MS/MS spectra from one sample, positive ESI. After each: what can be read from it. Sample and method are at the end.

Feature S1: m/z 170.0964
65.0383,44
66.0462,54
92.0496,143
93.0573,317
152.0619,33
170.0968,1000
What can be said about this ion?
Putatively Diphenylamine (C12H11N, [M+H]+): c1ccc(Nc2ccccc2)cc1. Class: Benzene and substituted derivatives. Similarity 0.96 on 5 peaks. It comes off at 14.1 min.
Peak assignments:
- 170.0968: C12H12N+ (precursor)
- 152.0619: C12H8+•
- 93.0573: C6H7N+•
- 92.0496: C6H6N+ (*Nc1ccccc1)
- 65.0383: C5H5+ loss of C7H7N

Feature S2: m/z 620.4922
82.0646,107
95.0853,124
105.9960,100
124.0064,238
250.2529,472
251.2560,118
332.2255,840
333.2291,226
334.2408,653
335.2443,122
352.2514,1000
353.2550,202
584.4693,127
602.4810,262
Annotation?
Ion C34H70NO6S+, likely [M+H]+ of C34H69NO6S; structure open. Class: Fatty Acyls. Estimated probability 0.94. It comes off at 20.8 min.
Peak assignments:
- 602.4810: C34H68NO5S+ loss of H2O
- 584.4693: C34H66NO4S+ loss of 2 H2O
- 352.2514: C17H38NO4S+
- 334.2408: C17H36NO3S+
- 332.2255: C17H34NO3S+
- 250.2529: C17H32N+
- 124.0064: C2H6NO3S+
- 105.9960: C2H4NO2S+
- 95.0853: C7H11+
- 82.0646: C5H8N+
Structure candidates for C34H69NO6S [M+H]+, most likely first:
- Sulfobacin A, CC(C)CCCCCCCCCCCC(O)CC(=O)NC(CS(=O)(=O)O)C(O)CCCCCCCCCCCC(C)C 43%
- CCCCCCCCCCCCCCCC(O)C(=O)NC(CS(=O)(=O)O)C(O)CCCCCCCCCCCCCC 14%
- other 43%

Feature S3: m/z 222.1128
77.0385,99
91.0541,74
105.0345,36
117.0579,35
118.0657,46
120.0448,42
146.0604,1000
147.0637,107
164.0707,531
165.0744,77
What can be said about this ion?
Ion C12H16NO3+, likely [M+H]+ of C12H15NO3; structure open. Class: Benzene and substituted derivatives. Estimated probability 0.99. It comes off at 10.6 min.
Peak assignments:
- 164.0707: C9H10NO2+ loss of C3H6O
- 146.0604: C9H8NO+ loss of C3H8O2
- 120.0448: C7H6NO+ loss of C5H10O2
- 118.0657: C8H8N+ loss of C4H8O3
- 91.0541: C7H7+ loss of C5H9NO3
- 77.0385: C6H5+ loss of C6H11NO3
Structure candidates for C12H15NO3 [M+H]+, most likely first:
- CC(=O)CC(C)Nc1ccccc1C(=O)O (in silico) 22%
- other 78%

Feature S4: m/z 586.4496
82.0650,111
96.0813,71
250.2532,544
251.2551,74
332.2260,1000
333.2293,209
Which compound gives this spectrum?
Composition C33H64NO5S+; not identified further. Class: Fatty Acyls. Estimated probability 0.97. It comes off at 17.7 min.
Peak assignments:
- 332.2260: C17H34NO3S+
- 250.2532: C17H32N+
- 96.0813: C6H10N+
- 82.0650: C5H8N+
Structure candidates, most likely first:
- CC(C)CCCCCCCCCC=CC(O)C(CS(=O)(=O)O)NC(=O)C(O)CCCCCCCCCCCC(C)C as [M+H-H2O]+ (in silico) 17%
- CCCCCCC=CCCCCCCCC(=O)NC(CS(=O)(=O)O)C(O)C=CCCCCCCCCCCCC as [M+H]+ 6%
- other 77%

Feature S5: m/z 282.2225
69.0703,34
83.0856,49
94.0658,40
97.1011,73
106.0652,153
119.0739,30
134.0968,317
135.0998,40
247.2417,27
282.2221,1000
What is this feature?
Ion C20H28N+, likely [M+H]+ of C20H27N; structure open. Estimated probability 0.97. It comes off at 19.0 min.
Peak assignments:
- 282.2221: C20H28N+ (precursor)
- 134.0968: C9H12N+ loss of C11H16
- 106.0652: C7H8N+ loss of C13H20
- 97.1011: C7H13+ loss of C13H15N
- 94.0658: C6H8N+ loss of C14H20
- 83.0856: C6H11+ loss of C14H17N
- 69.0703: C5H9+

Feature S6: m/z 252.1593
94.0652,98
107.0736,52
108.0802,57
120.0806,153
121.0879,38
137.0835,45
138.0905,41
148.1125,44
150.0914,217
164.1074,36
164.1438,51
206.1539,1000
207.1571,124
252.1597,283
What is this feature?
Ion C14H22NO3+, likely [M+H]+ of C14H21NO3; structure open. Estimated probability 0.99. It comes off at 12.2 min.
Peak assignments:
- 252.1597: C14H22NO3+ (precursor)
- 206.1539: C13H20NO+ loss of CH2O2
- 164.1438: C11H18N+ loss of C3H4O3
- 150.0914: C9H12NO+ loss of C5H10O2
- 148.1125: C10H14N+ loss of C4H8O3
- 138.0905: C8H12NO+ loss of C6H10O2
- 120.0806: C8H10N+ loss of C6H12O3
- 108.0802: C7H10N+ loss of C7H12O3
- 94.0652: C6H8N+ loss of C8H14O3

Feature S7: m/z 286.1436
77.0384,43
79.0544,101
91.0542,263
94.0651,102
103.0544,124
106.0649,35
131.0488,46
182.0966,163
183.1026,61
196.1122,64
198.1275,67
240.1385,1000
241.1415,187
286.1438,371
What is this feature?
Ion C17H20NO3+, likely [M+H]+ of C17H19NO3; structure open. Class: Phenylpropanoic acids. Estimated probability 0.99. It comes off at 12.0 min.
Peak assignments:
- 286.1438: C17H20NO3+ (precursor)
- 240.1385: C16H18NO+ loss of CH2O2
- 198.1275: C14H16N+ loss of C3H4O3
- 196.1122: C14H14N+ loss of C3H6O3
- 182.0966: C13H12N+ loss of C4H8O3
- 131.0488: C9H7O+ loss of C8H13NO2
- 103.0544: C8H7+ loss of C9H13NO3
- 94.0651: C6H8N+ loss of C11H12O3
- 91.0542: C7H7+ loss of C10H13NO3
- 79.0544: C6H7+
- 77.0384: C6H5+

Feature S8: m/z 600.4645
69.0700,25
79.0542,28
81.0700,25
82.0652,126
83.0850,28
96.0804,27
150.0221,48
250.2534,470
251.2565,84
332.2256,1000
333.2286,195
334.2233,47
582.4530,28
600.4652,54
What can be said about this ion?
Composition C34H66NO5S+; not identified further. Class: Fatty Acyls. Estimated probability 0.91. It comes off at 19.1 min.
Peak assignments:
- 600.4652: C34H66NO5S+ (precursor)
- 332.2256: C17H34NO3S+
- 250.2534: C17H32N+
- 150.0221: C4H8NO3S+
- 82.0652: C5H8N+
Structure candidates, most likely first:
- Flavocristamide A, CC(C)CCCCCCCCCC=CC(O)C(CS(=O)(=O)O)NC(=O)CC(O)CCCCCCCCCCCC(C)C as [M+H-H2O]+ 19%
- CCCCCCCC=CCCCCCCCC(=O)NC(CS(=O)(=O)O)C(O)C=CCCCCCCCCCCCC as [M+H]+ 5%
- other 76%

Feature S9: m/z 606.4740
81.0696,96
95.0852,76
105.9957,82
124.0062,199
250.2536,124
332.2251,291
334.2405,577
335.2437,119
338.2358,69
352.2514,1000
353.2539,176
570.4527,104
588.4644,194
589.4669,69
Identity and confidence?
Ion C33H68NO6S+, likely [M+H]+ of C33H67NO6S; structure open. Class: Fatty Acyls. Estimated probability 0.99. It comes off at 18.7 min.
Peak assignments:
- 588.4644: C33H66NO5S+ loss of H2O
- 570.4527: C33H64NO4S+ loss of 2 H2O
- 352.2514: C17H38NO4S+
- 338.2358: C16H36NO4S+
- 334.2405: C17H36NO3S+
- 332.2251: C17H34NO3S+
- 250.2536: C17H32N+
- 124.0062: C2H6NO3S+
- 105.9957: C2H4NO2S+
- 95.0852: C7H11+
- 81.0696: C6H9+

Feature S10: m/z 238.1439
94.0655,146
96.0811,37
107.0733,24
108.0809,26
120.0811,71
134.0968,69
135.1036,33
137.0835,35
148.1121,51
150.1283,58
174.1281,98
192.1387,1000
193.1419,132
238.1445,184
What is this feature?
Ion C13H20NO3+, likely [M+H]+ of C13H19NO3; structure open. Estimated probability 0.95. It comes off at 11.4 min.
Peak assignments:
- 238.1445: C13H20NO3+ (precursor)
- 192.1387: C12H18NO+ loss of CH2O2
- 174.1281: C12H16N+ loss of CH2O2 + H2O
- 150.1283: C10H16N+ loss of C3H4O3
- 148.1121: C10H14N+ loss of C3H6O3
- 134.0968: C9H12N+ loss of C4H8O3
- 120.0811: C8H10N+ loss of C5H10O3
- 94.0655: C6H8N+ loss of C7H12O3

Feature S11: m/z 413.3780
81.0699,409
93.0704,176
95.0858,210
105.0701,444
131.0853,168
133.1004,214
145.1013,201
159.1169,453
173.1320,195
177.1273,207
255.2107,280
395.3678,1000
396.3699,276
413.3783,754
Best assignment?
Composition C29H49O+; not identified further. Class: Steroids and steroid derivatives. Estimated probability 1.00. It comes off at 18.6 min.
Peak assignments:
- 413.3783: C29H49O+ (precursor)
- 395.3678: C29H47+ loss of H2O
- 255.2107: C19H27+ loss of C10H22O
- 177.1273: C12H17O+
- 173.1320: C13H17+
- 159.1169: C12H15+
- 145.1013: C11H13+
- 133.1004: C10H13+
- 131.0853: C10H11+
- 105.0701: C8H9+
- 95.0858: C7H11+
- 93.0704: C7H9+
- 81.0699: C6H9+

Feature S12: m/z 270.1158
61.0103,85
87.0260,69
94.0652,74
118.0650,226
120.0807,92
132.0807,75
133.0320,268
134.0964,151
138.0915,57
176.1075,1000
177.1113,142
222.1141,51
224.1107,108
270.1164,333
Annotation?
Ion C13H20NO3S+, likely [M+H]+ of C13H19NO3S; structure open. Class: Carboxylic acids and derivatives. Estimated probability 0.98. It comes off at 11.0 min.
Peak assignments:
- 270.1164: C13H20NO3S+ (precursor)
- 224.1107: C12H18NOS+ loss of CH2O2
- 176.1075: C11H14NO+ loss of C2H6O2S
- 138.0915: C8H12NO+ loss of C5H8O2S
- 134.0964: C9H12N+ loss of C4H8O3S
- 133.0320: C5H9O2S+ loss of C8H11NO
- 132.0807: C9H10N+ loss of C4H10O3S
- 120.0807: C8H10N+ loss of C5H10O3S
- 118.0650: C8H8N+ loss of C5H12O3S
- 94.0652: C6H8N+ loss of C7H12O3S
- 87.0260: C4H7S+ loss of C9H13NO3
- 61.0103: C2H5S+
Structure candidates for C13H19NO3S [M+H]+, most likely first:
- CSCCC(C(=O)O)n1c(C)cc(C(C)=O)c1C (in silico) 16%
- other 84%

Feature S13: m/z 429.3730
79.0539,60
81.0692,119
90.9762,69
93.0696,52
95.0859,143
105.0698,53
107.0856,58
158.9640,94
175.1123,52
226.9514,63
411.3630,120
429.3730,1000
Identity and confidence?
Best ion formula, uncertain: C29H49O2+. Estimated probability 0.77. It comes off at 22.0 min.
Peak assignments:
- 429.3730: C29H49O2+ (precursor)
- 411.3630: C29H47O+ loss of H2O
- 175.1123: C12H15O+
- 107.0856: C8H11+
- 105.0698: C8H9+
- 95.0859: C7H11+
- 93.0696: C7H9+
- 81.0692: C6H9+
- 79.0539: C6H7+

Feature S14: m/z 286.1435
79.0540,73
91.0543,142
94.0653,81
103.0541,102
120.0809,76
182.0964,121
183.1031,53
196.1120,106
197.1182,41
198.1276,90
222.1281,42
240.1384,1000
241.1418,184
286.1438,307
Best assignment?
Ion C17H20NO3+, likely [M+H]+ of C17H19NO3; structure open. Class: Phenylpropanoic acids. Estimated probability 0.98. It comes off at 12.4 min.
Peak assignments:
- 286.1438: C17H20NO3+ (precursor)
- 240.1384: C16H18NO+ loss of CH2O2
- 222.1281: C16H16N+ loss of CH2O2 + H2O
- 198.1276: C14H16N+ loss of C3H4O3
- 196.1120: C14H14N+ loss of C3H6O3
- 182.0964: C13H12N+ loss of C4H8O3
- 120.0809: C8H10N+ loss of C9H10O3
- 103.0541: C8H7+ loss of C9H13NO3
- 94.0653: C6H8N+ loss of C11H12O3
- 91.0543: C7H7+ loss of C10H13NO3
- 79.0540: C6H7+

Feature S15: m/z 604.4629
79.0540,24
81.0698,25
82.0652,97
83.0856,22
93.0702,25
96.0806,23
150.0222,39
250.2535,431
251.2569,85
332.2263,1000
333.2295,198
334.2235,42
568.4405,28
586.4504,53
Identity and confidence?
Ion C33H66NO6S+, likely [M+H]+ of C33H65NO6S; structure open. Class: Fatty Acyls. Estimated probability 0.97. It comes off at 17.8 min.
Peak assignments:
- 586.4504: C33H64NO5S+ loss of H2O
- 334.2235: C16H32NO6+
- 332.2263: C17H34NO3S+
- 250.2535: C17H32N+
- 82.0652: C5H8N+
Structure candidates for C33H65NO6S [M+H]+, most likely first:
- CC(C)CCCCCCCCCC=CC(O)C(CS(=O)(=O)O)NC(=O)C(O)CCCCCCCCCCCC(C)C (in silico) 17%
- CCCCCCCCCCCCC=CC(O)C(CS(=O)(=O)O)NC(=O)C(O)CCCCCCCCCCCCCC 10%
- other 73%

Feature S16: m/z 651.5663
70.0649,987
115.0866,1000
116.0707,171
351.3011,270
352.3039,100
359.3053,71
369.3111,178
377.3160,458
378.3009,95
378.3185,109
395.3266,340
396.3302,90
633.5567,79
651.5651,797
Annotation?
Ion C39H75N2O5+, likely [M+H]+ of C39H74N2O5; structure open. Class: Carboxylic acids and derivatives. Estimated probability 0.91. It comes off at 27.5 min.
Peak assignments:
- 651.5651: C39H75N2O5+ (precursor)
- 633.5567: C39H73N2O4+ loss of H2O
- 395.3266: C23H43N2O3+
- 378.3009: C23H40NO3+
- 377.3160: C23H41N2O2+
- 369.3111: C21H41N2O3+
- 351.3011: C21H39N2O2+
- 116.0707: C5H10NO2+
- 115.0866: C5H11N2O+
- 70.0649: C4H8N+
Structure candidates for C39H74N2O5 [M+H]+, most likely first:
- CCCCCCC=CCCCCCCCC(CC(=O)NC(CCCN)C(=O)O)OC(=O)CCCCCCCCCCCCCCC (in silico) 13%
- CCCCCCCCC=CC(CCCCCCC(=O)NC(CCCN)C(=O)O)OC(=O)CCCCCCCCCCCCCCC 6%
- other 81%

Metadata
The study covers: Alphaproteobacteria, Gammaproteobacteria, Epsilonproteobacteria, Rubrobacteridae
MS platform: maXis
Material: bacterial cells
Method: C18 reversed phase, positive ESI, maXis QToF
Extract: acetone extract of biomass
Data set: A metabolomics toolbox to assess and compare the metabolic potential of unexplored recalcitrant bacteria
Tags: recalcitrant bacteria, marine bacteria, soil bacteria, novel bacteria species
